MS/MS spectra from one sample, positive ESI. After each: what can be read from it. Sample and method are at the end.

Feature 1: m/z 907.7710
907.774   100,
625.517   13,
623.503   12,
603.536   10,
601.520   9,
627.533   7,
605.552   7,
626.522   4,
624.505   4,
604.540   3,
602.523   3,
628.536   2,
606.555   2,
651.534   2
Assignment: Likely formula C57H104O6 ([M+Na]+, ion C57H104NaO6+). Likely class: Glycerolipids. Estimated probability 0.98. RT = 28.4 min.
Peaks: 907.774 = precursor; 651.534 = C41H72NaO4+; 623.503 = C39H68NaO4+; 605.552 = C39H73O4+; 603.536 = C39H71O4+; 601.520 = C39H69O4+

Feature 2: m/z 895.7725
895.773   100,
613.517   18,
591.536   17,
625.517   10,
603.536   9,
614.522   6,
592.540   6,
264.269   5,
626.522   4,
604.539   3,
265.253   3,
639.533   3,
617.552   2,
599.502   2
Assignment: Likely formula C56H104O6 ([M+Na]+, ion C56H104NaO6+). Likely class: Glycerolipids. Estimated probability 0.99. RT = 28.5 min.
Peaks: 895.773 = precursor; 639.533 = C40H72NaO4+; 625.517 = C39H70NaO4+; 617.552 = C40H73O4+; 603.536 = C39H71O4+; 591.536 = C38H71O4+; 265.253 = C18H33O+

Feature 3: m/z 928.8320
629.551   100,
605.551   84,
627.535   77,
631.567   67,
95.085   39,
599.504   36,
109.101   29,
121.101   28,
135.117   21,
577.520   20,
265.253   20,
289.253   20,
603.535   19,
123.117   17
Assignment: triacylglycerol; TG 56:4; C59H106O6; [M+NH4]+. RT = 28.4 min.
Peaks: 631.567 = C41H75O4+; 629.551 = C41H73O4+; 627.535 = C41H71O4+; 605.551 = C39H73O4+; 603.535 = C39H71O4+; 599.504 = C39H67O4+; 577.520 = C37H69O4+; 289.253 = C20H33O+; 265.253 = C18H33O+; 135.117 = C10H15+; 123.117 = C9H15+; 121.101 = C9H13+; 109.101 = C8H13+; 95.085 = C7H11+

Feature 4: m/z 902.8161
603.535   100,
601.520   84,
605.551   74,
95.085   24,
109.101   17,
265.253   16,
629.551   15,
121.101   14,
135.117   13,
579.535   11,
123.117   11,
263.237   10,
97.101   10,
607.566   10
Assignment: Level 3: TG 54:3 | C57H104O6 | [M+NH4]+. Only the total of carbons and double bonds is known. RT = 28.4 min.
Peaks: 629.551 = C41H73O4+; 607.566 = C39H75O4+; 605.551 = C39H73O4+; 603.535 = C39H71O4+; 601.520 = C39H69O4+; 579.535 = C37H71O4+; 265.253 = C18H33O+; 263.237 = C18H31O+; 135.117 = C10H15+; 123.117 = C9H15+; 121.101 = C9H13+; 109.101 = C8H13+; 97.101 = C7H13+; 95.085 = C7H11+

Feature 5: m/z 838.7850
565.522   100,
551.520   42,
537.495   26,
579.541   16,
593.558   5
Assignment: Best ion formula, uncertain: C52H104NO6+. RT = 28.4 min.
Peaks: 565.522 = C36H69O4+

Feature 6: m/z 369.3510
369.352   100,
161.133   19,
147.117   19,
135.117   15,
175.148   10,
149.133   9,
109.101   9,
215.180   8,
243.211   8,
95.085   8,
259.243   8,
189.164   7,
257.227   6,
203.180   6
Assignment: Composition C27H45+; not identified further. Likely class: Steroids and steroid derivatives. Estimated probability 1.00. RT = 28.4 min.
Peaks: 369.352 = precursor; 259.243 = C19H31+; 257.227 = C19H29+; 243.211 = C18H27+; 215.180 = C16H23+; 203.180 = C15H23+; 189.164 = C14H21+; 175.148 = C13H19+; 161.133 = C12H17+; 149.133 = C11H17+; 147.117 = C11H15+; 135.117 = C10H15+; 109.101 = C8H13+; 95.085 = C7H11+

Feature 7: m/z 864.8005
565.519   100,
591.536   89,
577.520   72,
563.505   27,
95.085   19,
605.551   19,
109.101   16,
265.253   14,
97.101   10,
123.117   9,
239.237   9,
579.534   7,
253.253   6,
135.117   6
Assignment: triacylglycerol; TG 51:1; C54H102O6; [M+NH4]+. Only the total of carbons and double bonds is known. RT = 28.5 min.
Peaks: 605.551 = C39H73O4+; 591.536 = C38H71O4+; 579.534 = C37H71O4+; 577.520 = C37H69O4+; 565.519 = C36H69O4+; 563.505 = C36H67O4+; 265.253 = C18H33O+; 253.253 = C17H33O+; 239.237 = C16H31O+; 135.117 = C10H15+; 123.117 = C9H15+; 109.101 = C8H13+; 97.101 = C7H13+; 95.085 = C7H11+

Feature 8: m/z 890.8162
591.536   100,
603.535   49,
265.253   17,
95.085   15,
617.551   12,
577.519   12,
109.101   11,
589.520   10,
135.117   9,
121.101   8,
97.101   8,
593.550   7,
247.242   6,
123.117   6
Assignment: triacylglycerol; TG 53:2; C56H104O6; [M+NH4]+. RT = 28.5 min.
Peaks: 617.551 = C40H73O4+; 603.535 = C39H71O4+; 593.550 = C38H73O4+; 591.536 = C38H71O4+; 589.520 = C38H69O4+; 577.519 = C37H69O4+; 265.253 = C18H33O+; 247.242 = C18H31+; 135.117 = C10H15+; 123.117 = C9H15+; 121.101 = C9H13+; 109.101 = C8H13+; 97.101 = C7H13+; 95.085 = C7H11+

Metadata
Organism or sample type: Homo sapiens
Instrument: LTQ Velos ETD
Study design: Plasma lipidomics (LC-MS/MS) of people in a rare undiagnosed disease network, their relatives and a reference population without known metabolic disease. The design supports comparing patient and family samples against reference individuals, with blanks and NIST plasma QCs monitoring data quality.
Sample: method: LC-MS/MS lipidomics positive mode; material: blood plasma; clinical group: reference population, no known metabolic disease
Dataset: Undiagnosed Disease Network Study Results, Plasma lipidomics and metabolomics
